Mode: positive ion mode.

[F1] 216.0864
199.0811 <84>
199.0623 <71>
198.0762 <999> (C9H12NO4+ loss of H2O)
170.0828 <200> (C8H12NO3+ loss of CH2O2)
156.1004 <89>
152.0675 <115>
142.0855 <66> (C7H12NO2+ loss of C2H2O3)
130.0484 <76> (C5H8NO3+ loss of C4H6O2)
124.0774 <147>
116.0714 <232> (C5H10NO2+)
114.0557 <121> (C5H8NO2+)
112.0754 <68> (C6H10NO+)
98.0619 <83>
97.0655 <87> (C6H9O+)
-> Likely formula C9H13NO5 ([M+H]+, ion C9H14NO5+). Confidence 0.80. Retention 49 s.

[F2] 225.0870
208.0620 <999> (C10H10NO4+ loss of NH3)
190.0499 <473> (C10H8NO3+ loss of H2O + NH3)
180.0659 <715> (C9H10NO3+ loss of CH3NO)
165.0740 <176>
164.0710 <564> (C9H10NO2+ loss of CH3NO2)
163.0526 <177>
162.0555 <922> (C9H8NO2+ loss of CH5NO2)
150.0511 <225>
148.0419 <173>
136.0754 <275> (C8H10NO+ loss of C2H3NO3)
134.0599 <693> (C8H8NO+ loss of C2H5NO3)
122.0577 <211>
120.0425 <164> (C7H6NO+)
106.0641 <173> (C7H8N+)
-> Likely formula C10H12N2O4 ([M+H]+, ion C10H13N2O4+). Confidence 0.89. Retention 137 s.

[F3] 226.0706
208.0592 <584> (C10H10NO4+ loss of H2O)
191.0565 <108>
190.0500 <269> (C10H8NO3+ loss of 2 H2O)
181.0771 <103>
180.0659 <689> (C9H10NO3+ loss of CH2O2)
164.0727 <554>
163.0588 <154>
162.0550 <999> (C9H8NO2+ loss of CH2O2 + H2O)
148.0341 <90>
138.0561 <73> (C7H8NO2+ loss of C3H4O3)
136.0799 <91>
134.0587 <474> (C8H8NO+ loss of C2H4O4)
122.0602 <74> (C7H8NO+)
106.0648 <97> (C7H8N+)
-> Likely formula C10H11NO5 ([M+H]+, ion C10H12NO5+). Confidence 0.93. Retention 159 s.

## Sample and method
Source given for the study: animalia
Acquired on: maXis
Preparation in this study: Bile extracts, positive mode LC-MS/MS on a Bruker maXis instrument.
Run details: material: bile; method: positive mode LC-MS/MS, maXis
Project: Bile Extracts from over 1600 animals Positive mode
